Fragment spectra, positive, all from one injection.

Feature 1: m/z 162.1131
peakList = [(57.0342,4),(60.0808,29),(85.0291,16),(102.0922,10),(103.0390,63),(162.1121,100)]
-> Composition C7H16NO3+; not identified further. Retention time: 77 s.
Peaks:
m/z 57.0342 C3H5O+
m/z 60.0808 C3H10N+
m/z 85.0291 C4H5O2+ (loss of C3H11NO)
m/z 102.0922 C5H12NO+ (loss of C2H4O2)
m/z 103.0390 C4H7O3+ (loss of C3H9N)
m/z 162.1121 C7H16NO3+ precursor

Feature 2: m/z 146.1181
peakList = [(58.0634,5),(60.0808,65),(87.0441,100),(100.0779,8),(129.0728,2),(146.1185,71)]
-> Composition C7H16NO2+; not identified further. Retention time: 83 s.
Peaks:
m/z 60.0808 C3H10N+ (loss of C4H6O2)
m/z 87.0441 C4H7O2+ (loss of C3H9N)
m/z 146.1185 C7H16NO2+ precursor
Structure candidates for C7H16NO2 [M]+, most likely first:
Acetylcholine, CC(=O)OCC[N+](C)(C)C, p=41%
Deoxycarnitine, C[N+](C)(C)CCCC(=O)O, p=13%
not listed, p=46%

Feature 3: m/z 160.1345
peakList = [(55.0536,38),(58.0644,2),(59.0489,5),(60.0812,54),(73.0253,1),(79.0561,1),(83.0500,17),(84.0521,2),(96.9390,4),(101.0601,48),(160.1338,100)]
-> Composition C8H18NO2+; not identified further. Retention time: 98 s.
Peaks:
m/z 55.0536 C4H7+
m/z 59.0489 C3H7O+
m/z 60.0812 C3H10N+
m/z 83.0500 C5H7O+ (loss of C3H11NO)
m/z 101.0601 C5H9O2+ (loss of C3H9N)
m/z 160.1338 C8H18NO2+ precursor

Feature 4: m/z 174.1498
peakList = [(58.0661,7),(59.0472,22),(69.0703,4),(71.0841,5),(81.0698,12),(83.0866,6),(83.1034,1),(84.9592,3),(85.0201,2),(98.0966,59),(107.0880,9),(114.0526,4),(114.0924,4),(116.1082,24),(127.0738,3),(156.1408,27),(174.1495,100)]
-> Composition C9H20NO2+; not identified further. Retention time: 107 s.
Peaks:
m/z 58.0661 C3H8N+
m/z 69.0703 C5H9+
m/z 81.0698 C6H9+ (loss of C3H11NO2)
m/z 83.0866 C6H11+ (loss of C3H9NO2)
m/z 98.0966 C6H12N+ (loss of C3H8O2)
m/z 114.0924 C6H12NO+ (loss of C3H8O)
m/z 116.1082 C6H14NO+ (loss of C3H6O)
m/z 174.1495 C9H20NO2+ precursor
Structure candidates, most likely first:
Triisopropanolamine, CC(O)CN(CC(C)O)CC(C)O as [M+H-H2O]+, p=30%
1-(2,6-dimethylmorpholin-4-yl)propan-2-ol, CC(O)CN1CC(C)OC(C)C1 as [M+H]+, p=14%
not listed, p=56%

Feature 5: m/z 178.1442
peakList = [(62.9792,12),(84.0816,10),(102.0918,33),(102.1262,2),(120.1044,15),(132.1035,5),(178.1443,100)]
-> Ion C8H20NO3+, likely [M+H]+ of C8H19NO3; structure open. Retention time: 99 s.
Peaks:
m/z 84.0816 C5H10N+ (loss of C3H10O3)
m/z 102.0918 C5H12NO+ (loss of C3H8O2)
m/z 178.1443 C8H20NO3+ precursor

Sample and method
Organism: Mus musculus
Mass spectrometer: 6545 Q-TOF LC/MS
Treatment: ARDS, LPS
Extract: chloroform-methanol-water (1:3:1)
Latitude and longitude as deposited: 40.00 N, 83.02 W
Material: bronchoalveolar lavage fluid
Health: ARDS
Data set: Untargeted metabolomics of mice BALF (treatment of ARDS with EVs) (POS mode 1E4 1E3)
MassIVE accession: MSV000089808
